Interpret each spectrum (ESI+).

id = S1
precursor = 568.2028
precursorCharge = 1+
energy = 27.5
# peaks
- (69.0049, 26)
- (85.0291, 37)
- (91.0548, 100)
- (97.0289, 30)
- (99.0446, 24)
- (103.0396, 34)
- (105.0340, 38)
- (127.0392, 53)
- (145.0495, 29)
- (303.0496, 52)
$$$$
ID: C26H34NO13+; most likely C26H30O13 as [M+NH4]+. No structure assigned. Confidence 0.99.
Peaks: 85.0291 = C4H5O2+; 91.0548 = C7H7+; 97.0289 = C5H5O2+; 99.0446 = C5H7O2+; 103.0396 = C4H7O3+; 105.0340 = C7H5O+; 127.0392 = C6H7O3+; 145.0495 = C6H9O4+; 303.0496 = C15H11O7+

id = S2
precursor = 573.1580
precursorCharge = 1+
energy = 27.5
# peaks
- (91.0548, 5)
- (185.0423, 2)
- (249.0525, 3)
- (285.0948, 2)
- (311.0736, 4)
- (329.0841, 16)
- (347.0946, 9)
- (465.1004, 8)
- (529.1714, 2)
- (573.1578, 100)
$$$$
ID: C26H30NaO13+; most likely C26H30O13 as [M+Na]+. No structure assigned. Confidence 0.94.
Peaks: 91.0548 = C7H7+; 185.0423 = C6H10NaO5+; 249.0525 = C14H10NaO3+; 285.0948 = C11H18NaO7+; 311.0736 = C12H16NaO8+; 329.0841 = C12H18NaO9+; 347.0946 = C12H20NaO10+; 465.1004 = C19H22NaO12+; 573.1578 = C26H30NaO13+ (precursor)

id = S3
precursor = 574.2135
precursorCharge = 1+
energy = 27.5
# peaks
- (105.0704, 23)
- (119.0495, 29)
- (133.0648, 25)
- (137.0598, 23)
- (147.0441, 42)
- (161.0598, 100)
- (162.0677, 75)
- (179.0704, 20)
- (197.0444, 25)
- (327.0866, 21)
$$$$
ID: C25H36NO14+; most likely C25H32O14 as [M+NH4]+. No structure assigned. Confidence 0.97.
Peaks: 105.0704 = C8H9+; 119.0495 = C8H7O+; 133.0648 = C9H9O+; 137.0598 = C8H9O2+; 147.0441 = C9H7O2+; 161.0598 = C10H9O2+; 162.0677 = C10H10O2+•; 179.0704 = C10H11O3+; 197.0444 = C9H9O5+

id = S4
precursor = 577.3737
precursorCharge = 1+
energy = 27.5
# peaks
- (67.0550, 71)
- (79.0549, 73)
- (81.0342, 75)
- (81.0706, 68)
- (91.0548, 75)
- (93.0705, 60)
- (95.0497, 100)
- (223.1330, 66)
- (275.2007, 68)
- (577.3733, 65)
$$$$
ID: The ion is C33H53O8+. Confidence 0.96.
Peaks: 67.0550 = C5H7+; 79.0549 = C6H7+; 81.0342 = C5H5O+; 81.0706 = C6H9+; 91.0548 = C7H7+; 93.0705 = C7H9+; 95.0497 = C6H7O+; 223.1330 = C13H19O3+; 275.2007 = C18H27O2+; 577.3733 = C33H53O8+ (precursor)

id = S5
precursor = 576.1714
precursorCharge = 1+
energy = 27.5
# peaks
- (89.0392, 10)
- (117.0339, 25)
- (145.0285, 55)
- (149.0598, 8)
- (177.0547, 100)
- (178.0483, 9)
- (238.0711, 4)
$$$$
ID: The ion is C27H30NO13+. Likely class: Organooxygen compounds. Confidence 0.99.
Peaks: 89.0392 = C7H5+; 117.0339 = C8H5O+; 145.0285 = C9H5O2+; 149.0598 = C9H9O2+; 177.0547 = C10H9O3+

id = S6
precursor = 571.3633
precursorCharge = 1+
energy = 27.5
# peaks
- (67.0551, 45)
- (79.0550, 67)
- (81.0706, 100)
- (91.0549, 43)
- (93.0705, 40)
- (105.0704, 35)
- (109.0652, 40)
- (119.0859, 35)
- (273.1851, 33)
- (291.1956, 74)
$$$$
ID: The ion is C34H51O7+. Confidence 1.00.
Peaks: 67.0551 = C5H7+; 79.0550 = C6H7+; 81.0706 = C6H9+; 91.0549 = C7H7+; 93.0705 = C7H9+; 105.0704 = C8H9+; 109.0652 = C7H9O+; 119.0859 = C9H11+; 273.1851 = C18H25O2+; 291.1956 = C18H27O3+

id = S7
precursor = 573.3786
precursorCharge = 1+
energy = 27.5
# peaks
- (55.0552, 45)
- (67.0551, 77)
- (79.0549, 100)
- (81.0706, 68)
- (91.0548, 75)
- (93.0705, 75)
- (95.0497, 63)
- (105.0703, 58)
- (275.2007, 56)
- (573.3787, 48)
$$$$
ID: The ion is C34H53O7+. Confidence 0.95.
Peaks: 55.0552 = C4H7+; 67.0551 = C5H7+; 79.0549 = C6H7+; 81.0706 = C6H9+; 91.0548 = C7H7+; 93.0705 = C7H9+; 95.0497 = C6H7O+; 105.0703 = C8H9+; 275.2007 = C18H27O2+; 573.3787 = C34H53O7+ (precursor)

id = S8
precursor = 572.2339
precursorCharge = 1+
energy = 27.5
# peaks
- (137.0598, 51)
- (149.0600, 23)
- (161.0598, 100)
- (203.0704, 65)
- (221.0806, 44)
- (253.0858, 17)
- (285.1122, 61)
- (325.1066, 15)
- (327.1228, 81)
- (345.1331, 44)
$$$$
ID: C26H38NO13+; most likely C26H34O13 as [M+NH4]+. No structure assigned. Confidence 0.96.
Peaks: 137.0598 = C8H9O2+; 149.0600 = C9H9O2+; 161.0598 = C10H9O2+; 203.0704 = C12H11O3+; 221.0806 = C12H13O4+; 253.0858 = C16H13O3+; 285.1122 = C17H17O4+; 345.1331 = C19H21O6+

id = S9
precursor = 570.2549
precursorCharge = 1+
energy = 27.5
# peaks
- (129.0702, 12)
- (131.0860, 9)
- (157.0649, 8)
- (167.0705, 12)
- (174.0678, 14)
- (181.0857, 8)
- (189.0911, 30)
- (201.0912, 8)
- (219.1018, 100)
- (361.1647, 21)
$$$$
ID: C27H40NO12+; most likely C27H36O12 as [M+NH4]+. No structure assigned. Confidence 0.91.
Peaks: 129.0702 = C10H9+; 131.0860 = C10H11+; 157.0649 = C11H9O+; 167.0705 = C9H11O3+; 174.0678 = C11H10O2+•; 181.0857 = C10H13O3+; 189.0911 = C12H13O2+; 201.0912 = C13H13O2+; 219.1018 = C13H15O3+; 361.1647 = C20H25O6+

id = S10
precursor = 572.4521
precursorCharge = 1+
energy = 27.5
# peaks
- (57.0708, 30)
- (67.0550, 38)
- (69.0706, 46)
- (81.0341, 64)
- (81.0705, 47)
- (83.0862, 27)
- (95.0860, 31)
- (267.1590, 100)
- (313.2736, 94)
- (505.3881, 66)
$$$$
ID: C32H62NO7+; most likely C32H58O7 as [M+NH4]+. No structure assigned. Likely class: Glycerolipids. Confidence 0.99.
Peaks: 57.0708 = C4H9+; 67.0550 = C5H7+; 69.0706 = C5H9+; 81.0341 = C5H5O+; 81.0705 = C6H9+; 83.0862 = C6H11+; 95.0860 = C7H11+; 267.1590 = C15H23O4+; 313.2736 = C19H37O3+; 505.3881 = C31H53O5+

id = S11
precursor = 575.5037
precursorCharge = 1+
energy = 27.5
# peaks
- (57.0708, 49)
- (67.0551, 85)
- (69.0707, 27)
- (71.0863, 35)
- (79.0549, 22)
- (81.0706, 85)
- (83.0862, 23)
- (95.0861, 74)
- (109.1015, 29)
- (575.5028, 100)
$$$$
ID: C37H67O4+; most likely C37H68O5 as [M+H-H2O]+. No structure assigned. Likely class: Glycerolipids. Confidence 0.94.
Peaks: 57.0708 = C4H9+; 67.0551 = C5H7+; 69.0707 = C5H9+; 71.0863 = C5H11+; 79.0549 = C6H7+; 81.0706 = C6H9+; 83.0862 = C6H11+; 95.0861 = C7H11+; 109.1015 = C8H13+; 575.5028 = C37H67O4+ (precursor)

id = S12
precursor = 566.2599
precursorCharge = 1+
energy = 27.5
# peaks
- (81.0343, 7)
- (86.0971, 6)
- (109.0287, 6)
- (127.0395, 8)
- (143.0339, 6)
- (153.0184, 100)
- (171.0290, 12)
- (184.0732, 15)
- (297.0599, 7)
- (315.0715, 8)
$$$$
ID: C28H40NO11+; most likely C28H36O11 as [M+NH4]+. No structure assigned. Confidence 0.97.
Peaks: 81.0343 = C5H5O+; 109.0287 = C6H5O2+; 127.0395 = C6H7O3+; 143.0339 = C6H7O4+; 153.0184 = C7H5O4+; 171.0290 = C7H7O5+; 184.0732 = C9H12O4+•; 315.0715 = C13H15O9+

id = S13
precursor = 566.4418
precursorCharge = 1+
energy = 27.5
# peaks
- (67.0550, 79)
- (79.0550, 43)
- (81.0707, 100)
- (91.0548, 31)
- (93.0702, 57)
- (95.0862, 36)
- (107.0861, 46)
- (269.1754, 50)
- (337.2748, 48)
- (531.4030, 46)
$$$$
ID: The ion is C33H60NO6+. Confidence 0.98.
Peaks: 67.0550 = C5H7+; 79.0550 = C6H7+; 81.0707 = C6H9+; 91.0548 = C7H7+; 93.0702 = C7H9+; 95.0862 = C7H11+; 107.0861 = C8H11+; 269.1754 = C15H25O4+; 337.2748 = C21H37O3+

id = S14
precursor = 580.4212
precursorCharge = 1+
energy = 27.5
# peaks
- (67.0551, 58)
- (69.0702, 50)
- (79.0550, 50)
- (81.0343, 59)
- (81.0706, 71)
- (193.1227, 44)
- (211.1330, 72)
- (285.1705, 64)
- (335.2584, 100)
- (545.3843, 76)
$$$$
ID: C33H58NO7+; most likely C33H54O7 as [M+NH4]+. No structure assigned. Confidence 0.99.
Peaks: 67.0551 = C5H7+; 69.0702 = C5H9+; 79.0550 = C6H7+; 81.0343 = C5H5O+; 81.0706 = C6H9+; 193.1227 = C12H17O2+; 211.1330 = C12H19O3+; 285.1705 = C15H25O5+; 335.2584 = C21H35O3+; 545.3843 = C33H53O6+

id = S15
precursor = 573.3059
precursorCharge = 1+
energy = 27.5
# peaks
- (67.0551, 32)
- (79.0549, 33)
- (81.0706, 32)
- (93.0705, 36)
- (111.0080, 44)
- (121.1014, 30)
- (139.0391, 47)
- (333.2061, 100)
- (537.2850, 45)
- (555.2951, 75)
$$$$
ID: The ion is C32H45O9+. Confidence 0.99.
Peaks: 67.0551 = C5H7+; 79.0549 = C6H7+; 81.0706 = C6H9+; 93.0705 = C7H9+; 111.0080 = C5H3O3+; 121.1014 = C9H13+; 139.0391 = C7H7O3+; 333.2061 = C20H29O4+; 537.2850 = C32H41O7+; 555.2951 = C32H43O8+

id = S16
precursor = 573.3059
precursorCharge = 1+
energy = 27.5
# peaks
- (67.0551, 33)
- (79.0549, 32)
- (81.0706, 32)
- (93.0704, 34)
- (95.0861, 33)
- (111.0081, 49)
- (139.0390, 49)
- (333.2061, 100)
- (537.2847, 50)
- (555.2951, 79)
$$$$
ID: The ion is C32H45O9+. Confidence 0.99.
Peaks: 67.0551 = C5H7+; 79.0549 = C6H7+; 81.0706 = C6H9+; 93.0704 = C7H9+; 95.0861 = C7H11+; 111.0081 = C5H3O3+; 139.0390 = C7H7O3+; 333.2061 = C20H29O4+; 537.2847 = C32H41O7+; 555.2951 = C32H43O8+

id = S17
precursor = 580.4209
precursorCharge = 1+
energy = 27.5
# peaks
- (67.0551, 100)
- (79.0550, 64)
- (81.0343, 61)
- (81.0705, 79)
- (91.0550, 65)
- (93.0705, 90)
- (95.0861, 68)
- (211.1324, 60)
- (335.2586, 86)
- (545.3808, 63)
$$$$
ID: C33H58NO7+; most likely C33H54O7 as [M+NH4]+. No structure assigned. Confidence 0.99.
Peaks: 67.0551 = C5H7+; 79.0550 = C6H7+; 81.0343 = C5H5O+; 81.0705 = C6H9+; 91.0550 = C7H7+; 93.0705 = C7H9+; 95.0861 = C7H11+; 211.1324 = C12H19O3+; 335.2586 = C21H35O3+

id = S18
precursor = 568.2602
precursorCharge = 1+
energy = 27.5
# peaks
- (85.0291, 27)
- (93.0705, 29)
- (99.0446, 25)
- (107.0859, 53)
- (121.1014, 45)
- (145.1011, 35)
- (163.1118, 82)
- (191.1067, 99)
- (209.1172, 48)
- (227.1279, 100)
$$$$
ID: The ion is C24H42NO14+. Confidence 1.00.
Peaks: 85.0291 = C4H5O2+; 93.0705 = C7H9+; 99.0446 = C5H7O2+; 107.0859 = C8H11+; 121.1014 = C9H13+; 145.1011 = C11H13+; 163.1118 = C11H15O+; 191.1067 = C12H15O2+; 209.1172 = C12H17O3+; 227.1279 = C12H19O4+

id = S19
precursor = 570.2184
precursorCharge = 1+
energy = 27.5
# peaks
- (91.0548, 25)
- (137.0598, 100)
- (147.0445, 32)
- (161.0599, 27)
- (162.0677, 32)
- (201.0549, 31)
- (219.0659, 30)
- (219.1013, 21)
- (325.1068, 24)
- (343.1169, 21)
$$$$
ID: Level 3: related to the [M+NH4]+ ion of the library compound, COc1ccc(C(OC2OC(CO)C(O)C(O)C2O)C(CO)Oc2ccc(C=CCO)cc2OC)cc1O, with +O -H2 (+13.9793 Da). So [M+NH4]+ of C26H32O13. The link is tentative.
Peaks: 91.0548 = C7H7+; 137.0598 = C8H9O2+; 147.0445 = C9H7O2+; 161.0599 = C10H9O2+; 162.0677 = C10H10O2+•; 201.0549 = C12H9O3+; 219.0659 = C12H11O4+

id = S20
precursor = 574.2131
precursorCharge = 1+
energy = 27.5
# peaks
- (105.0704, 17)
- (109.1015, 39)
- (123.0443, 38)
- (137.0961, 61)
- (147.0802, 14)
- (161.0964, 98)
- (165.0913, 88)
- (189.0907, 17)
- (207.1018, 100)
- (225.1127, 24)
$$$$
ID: The ion is C25H36NO14+. Confidence 0.97.
Peaks: 105.0704 = C8H9+; 109.1015 = C8H13+; 123.0443 = C7H7O2+; 137.0961 = C9H13O+; 147.0802 = C10H11O+; 161.0964 = C11H13O+; 165.0913 = C10H13O2+; 189.0907 = C12H13O2+; 207.1018 = C12H15O3+; 225.1127 = C12H17O4+

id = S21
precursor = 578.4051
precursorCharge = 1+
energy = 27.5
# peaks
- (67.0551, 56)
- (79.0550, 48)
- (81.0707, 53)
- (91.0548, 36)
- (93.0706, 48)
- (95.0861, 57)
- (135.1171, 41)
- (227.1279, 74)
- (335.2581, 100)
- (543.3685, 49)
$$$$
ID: C33H56NO7+; most likely C33H52O7 as [M+NH4]+. No structure assigned. Confidence 0.98.
Peaks: 67.0551 = C5H7+; 79.0550 = C6H7+; 81.0707 = C6H9+; 91.0548 = C7H7+; 93.0706 = C7H9+; 95.0861 = C7H11+; 135.1171 = C10H15+; 227.1279 = C12H19O4+; 335.2581 = C21H35O3+; 543.3685 = C33H51O6+

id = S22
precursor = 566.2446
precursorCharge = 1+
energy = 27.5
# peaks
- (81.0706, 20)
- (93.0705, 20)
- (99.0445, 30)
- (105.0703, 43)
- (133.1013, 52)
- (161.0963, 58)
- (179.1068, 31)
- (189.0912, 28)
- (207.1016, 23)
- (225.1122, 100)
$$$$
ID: C24H40NO14+; most likely C24H36O14 as [M+NH4]+. No structure assigned. Confidence 0.96.
Peaks: 81.0706 = C6H9+; 93.0705 = C7H9+; 99.0445 = C5H7O2+; 105.0703 = C8H9+; 133.1013 = C10H13+; 161.0963 = C11H13O+; 179.1068 = C11H15O2+; 189.0912 = C12H13O2+; 207.1016 = C12H15O3+; 225.1122 = C12H17O4+

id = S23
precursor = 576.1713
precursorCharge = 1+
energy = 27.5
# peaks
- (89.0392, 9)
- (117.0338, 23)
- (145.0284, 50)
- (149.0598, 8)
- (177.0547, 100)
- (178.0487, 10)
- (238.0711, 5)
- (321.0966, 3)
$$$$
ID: The ion is C27H30NO13+. Likely class: Organooxygen compounds. Confidence 0.99.
Peaks: 89.0392 = C7H5+; 117.0338 = C8H5O+; 145.0284 = C9H5O2+; 149.0598 = C9H9O2+; 177.0547 = C10H9O3+; 238.0711 = C11H12NO5+

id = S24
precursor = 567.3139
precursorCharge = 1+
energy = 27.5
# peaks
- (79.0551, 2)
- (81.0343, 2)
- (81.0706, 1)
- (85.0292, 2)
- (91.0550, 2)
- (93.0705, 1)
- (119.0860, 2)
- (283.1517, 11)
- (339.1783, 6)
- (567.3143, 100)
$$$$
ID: C28H48NaO10+; most likely C28H48O10 as [M+Na]+. No structure assigned. Confidence 0.94.
Peaks: 79.0551 = C6H7+; 81.0343 = C5H5O+; 81.0706 = C6H9+; 85.0292 = C4H5O2+; 91.0550 = C7H7+; 93.0705 = C7H9+; 119.0860 = C9H11+; 283.1517 = C13H24NaO5+; 339.1783 = C16H28NaO6+; 567.3143 = C28H48NaO10+ (precursor)

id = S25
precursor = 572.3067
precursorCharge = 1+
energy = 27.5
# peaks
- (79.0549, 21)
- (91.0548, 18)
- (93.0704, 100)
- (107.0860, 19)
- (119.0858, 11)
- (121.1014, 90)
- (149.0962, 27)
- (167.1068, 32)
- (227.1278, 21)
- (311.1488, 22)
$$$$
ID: C28H46NO11+; most likely C28H42O11 as [M+NH4]+. No structure assigned. Confidence 0.98.
Peaks: 79.0549 = C6H7+; 91.0548 = C7H7+; 93.0704 = C7H9+; 107.0860 = C8H11+; 119.0858 = C9H11+; 121.1014 = C9H13+; 149.0962 = C10H13O+; 167.1068 = C10H15O2+; 227.1278 = C12H19O4+; 311.1488 = C16H23O6+

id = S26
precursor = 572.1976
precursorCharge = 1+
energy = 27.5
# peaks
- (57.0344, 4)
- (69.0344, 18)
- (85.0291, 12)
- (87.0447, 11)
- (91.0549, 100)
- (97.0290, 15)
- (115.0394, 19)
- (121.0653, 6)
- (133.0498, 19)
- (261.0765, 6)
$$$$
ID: C25H34NO14+; most likely C25H30O14 as [M+NH4]+. No structure assigned. Confidence 0.99.
Peaks: 57.0344 = C3H5O+; 69.0344 = C4H5O+; 85.0291 = C4H5O2+; 87.0447 = C4H7O2+; 91.0549 = C7H7+; 97.0290 = C5H5O2+; 115.0394 = C5H7O3+; 121.0653 = C8H9O+; 133.0498 = C5H9O4+; 261.0765 = C14H13O5+

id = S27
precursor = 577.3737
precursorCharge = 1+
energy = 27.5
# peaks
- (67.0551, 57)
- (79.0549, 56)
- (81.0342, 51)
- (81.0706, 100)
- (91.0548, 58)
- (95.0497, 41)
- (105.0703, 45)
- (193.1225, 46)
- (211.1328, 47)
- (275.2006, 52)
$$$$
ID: The ion is C33H53O8+. Confidence 0.96.
Peaks: 67.0551 = C5H7+; 79.0549 = C6H7+; 81.0342 = C5H5O+; 81.0706 = C6H9+; 91.0548 = C7H7+; 95.0497 = C6H7O+; 105.0703 = C8H9+; 193.1225 = C12H17O2+; 211.1328 = C12H19O3+; 275.2006 = C18H27O2+

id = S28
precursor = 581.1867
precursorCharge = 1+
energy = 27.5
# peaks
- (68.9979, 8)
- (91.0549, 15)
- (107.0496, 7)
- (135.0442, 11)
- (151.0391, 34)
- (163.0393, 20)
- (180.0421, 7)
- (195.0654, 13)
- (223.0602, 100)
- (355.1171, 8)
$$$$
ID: The ion is C27H33O14+. Confidence 0.99.
Peaks: 68.9979 = C3HO2+; 91.0549 = C7H7+; 107.0496 = C7H7O+; 135.0442 = C8H7O2+; 151.0391 = C8H7O3+; 163.0393 = C9H7O3+; 195.0654 = C10H11O4+; 223.0602 = C11H11O5+; 355.1171 = C20H19O6+

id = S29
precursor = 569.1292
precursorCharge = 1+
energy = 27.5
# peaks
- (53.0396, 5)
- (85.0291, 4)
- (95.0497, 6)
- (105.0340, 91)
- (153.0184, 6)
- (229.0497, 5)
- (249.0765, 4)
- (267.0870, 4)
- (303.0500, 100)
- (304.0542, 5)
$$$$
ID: The ion is C28H25O13+. Likely class: Flavonoids. Confidence 1.00.
Peaks: 53.0396 = C4H5+; 85.0291 = C4H5O2+; 95.0497 = C6H7O+; 105.0340 = C7H5O+; 153.0184 = C7H5O4+; 229.0497 = C13H9O4+; 249.0765 = C13H13O5+; 267.0870 = C13H15O6+; 303.0500 = C15H11O7+

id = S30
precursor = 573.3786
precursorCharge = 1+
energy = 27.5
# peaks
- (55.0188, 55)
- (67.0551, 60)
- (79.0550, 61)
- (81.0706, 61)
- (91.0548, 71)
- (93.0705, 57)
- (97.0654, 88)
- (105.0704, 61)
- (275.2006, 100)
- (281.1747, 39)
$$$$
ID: The ion is C34H53O7+. Confidence 0.95.
Peaks: 55.0188 = C3H3O+; 67.0551 = C5H7+; 79.0550 = C6H7+; 81.0706 = C6H9+; 91.0548 = C7H7+; 93.0705 = C7H9+; 97.0654 = C6H9O+; 105.0704 = C8H9+; 275.2006 = C18H27O2+; 281.1747 = C16H25O4+

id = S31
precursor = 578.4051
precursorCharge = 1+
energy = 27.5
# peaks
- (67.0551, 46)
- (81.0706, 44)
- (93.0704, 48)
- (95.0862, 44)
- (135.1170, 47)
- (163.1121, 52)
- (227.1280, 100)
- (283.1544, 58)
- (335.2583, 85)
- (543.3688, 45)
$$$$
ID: C33H56NO7+; most likely C33H52O7 as [M+NH4]+. No structure assigned. Confidence 0.98.
Peaks: 67.0551 = C5H7+; 81.0706 = C6H9+; 93.0704 = C7H9+; 95.0862 = C7H11+; 135.1170 = C10H15+; 163.1121 = C11H15O+; 227.1280 = C12H19O4+; 283.1544 = C15H23O5+; 335.2583 = C21H35O3+; 543.3688 = C33H51O6+

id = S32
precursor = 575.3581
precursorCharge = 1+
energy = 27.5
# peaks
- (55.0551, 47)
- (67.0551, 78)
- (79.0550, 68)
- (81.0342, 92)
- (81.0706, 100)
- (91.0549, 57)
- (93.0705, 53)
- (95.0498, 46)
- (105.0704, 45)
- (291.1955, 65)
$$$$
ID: The ion is C33H51O8+. Confidence 0.93.
Peaks: 55.0551 = C4H7+; 67.0551 = C5H7+; 79.0550 = C6H7+; 81.0342 = C5H5O+; 81.0706 = C6H9+; 91.0549 = C7H7+; 93.0705 = C7H9+; 95.0498 = C6H7O+; 105.0704 = C8H9+; 291.1955 = C18H27O3+

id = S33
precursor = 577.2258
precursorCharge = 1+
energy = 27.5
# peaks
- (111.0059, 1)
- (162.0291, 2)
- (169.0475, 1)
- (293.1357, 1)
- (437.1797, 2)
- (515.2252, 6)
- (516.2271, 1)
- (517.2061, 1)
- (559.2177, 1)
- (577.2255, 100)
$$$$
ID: C27H38NaO12+; most likely C27H38O12 as [M+Na]+. No structure assigned. Confidence 0.97.
Ranked candidates for C27H38O12 [M+Na]+: 0.48 Cc1cc(=O)c(OC2OC(COC(=O)CC(C)(O)CC(=O)O)C(O)C(O)C2O)cc2c1CC(C(C)(C)O)CC2; 0.52 none of these
Peaks: 111.0059 = C3H4NaO3+; 162.0291 = C7H7NaO3+•; 169.0475 = C6H10NaO4+; 293.1357 = C14H22NaO5+; 437.1797 = C20H30NaO9+; 515.2252 = C26H36NaO9+; 517.2061 = C25H34NaO10+; 577.2255 = C27H38NaO12+ (precursor)

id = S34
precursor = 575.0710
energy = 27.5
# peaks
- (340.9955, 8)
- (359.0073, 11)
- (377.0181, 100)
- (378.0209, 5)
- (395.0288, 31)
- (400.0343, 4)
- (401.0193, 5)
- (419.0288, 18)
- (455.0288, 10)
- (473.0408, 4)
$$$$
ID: No annotation.

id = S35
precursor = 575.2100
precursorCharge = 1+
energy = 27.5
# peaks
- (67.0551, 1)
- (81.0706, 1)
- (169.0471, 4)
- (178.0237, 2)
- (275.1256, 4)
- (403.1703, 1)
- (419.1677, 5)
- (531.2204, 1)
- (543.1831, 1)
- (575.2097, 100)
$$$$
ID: C27H36NaO12+; most likely C27H36O12 as [M+Na]+. No structure assigned. Confidence 0.98.
Peaks: 67.0551 = C5H7+; 81.0706 = C6H9+; 169.0471 = C6H10NaO4+; 178.0237 = C7H7NaO4+•; 275.1256 = C14H20NaO4+; 419.1677 = C20H28NaO8+; 531.2204 = C26H36NaO10+; 543.1831 = C26H32NaO11+; 575.2097 = C27H36NaO12+ (precursor)

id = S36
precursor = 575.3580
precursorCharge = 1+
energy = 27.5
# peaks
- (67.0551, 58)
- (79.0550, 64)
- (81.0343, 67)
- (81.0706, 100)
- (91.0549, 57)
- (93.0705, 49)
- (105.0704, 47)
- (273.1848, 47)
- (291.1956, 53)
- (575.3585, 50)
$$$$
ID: The ion is C33H51O8+. Confidence 0.93.
Peaks: 67.0551 = C5H7+; 79.0550 = C6H7+; 81.0343 = C5H5O+; 81.0706 = C6H9+; 91.0549 = C7H7+; 93.0705 = C7H9+; 105.0704 = C8H9+; 273.1848 = C18H25O2+; 291.1956 = C18H27O3+; 575.3585 = C33H51O8+ (precursor)

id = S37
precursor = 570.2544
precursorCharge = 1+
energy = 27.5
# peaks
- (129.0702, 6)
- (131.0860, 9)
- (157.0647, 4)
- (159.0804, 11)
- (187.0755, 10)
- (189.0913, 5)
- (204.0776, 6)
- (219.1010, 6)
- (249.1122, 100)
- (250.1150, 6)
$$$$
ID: C27H40NO12+; most likely C27H36O12 as [M+NH4]+. No structure assigned. Likely class: Lignan glycosides. Confidence 0.99.
Ranked candidates for C27H36O12 [M+NH4]+: 0.23 Lyoniside, COc1cc(C2c3c(cc(OC)c(O)c3OC)CC(CO)C2COC2OCC(O)C(O)C2O)cc(OC)c1O; 0.06 COc1cc(C2c3c(cc(OC)c(O)c3OC)CC(COC3OCC(O)C(O)C3O)C2CO)cc(OC)c1O (in silico); 0.71 none of these
Peaks: 129.0702 = C10H9+; 131.0860 = C10H11+; 157.0647 = C11H9O+; 159.0804 = C11H11O+; 187.0755 = C12H11O2+; 189.0913 = C12H13O2+; 219.1010 = C13H15O3+; 249.1122 = C14H17O4+

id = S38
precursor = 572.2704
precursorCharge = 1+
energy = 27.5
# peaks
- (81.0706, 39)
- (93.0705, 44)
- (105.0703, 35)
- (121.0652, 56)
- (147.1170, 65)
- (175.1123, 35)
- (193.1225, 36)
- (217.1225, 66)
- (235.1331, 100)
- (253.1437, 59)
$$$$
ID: The ion is C27H42NO12+. Confidence 0.90.
Peaks: 81.0706 = C6H9+; 93.0705 = C7H9+; 105.0703 = C8H9+; 121.0652 = C8H9O+; 147.1170 = C11H15+; 175.1123 = C12H15O+; 193.1225 = C12H17O2+; 217.1225 = C14H17O2+; 235.1331 = C14H19O3+; 253.1437 = C14H21O4+

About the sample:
Organism listed for the study: Persicaria chinensis
Mass spectrometer: Q Exactive
Title: Reference metabolome of Persicaria chinensis, several tissues, redundant spectra removed
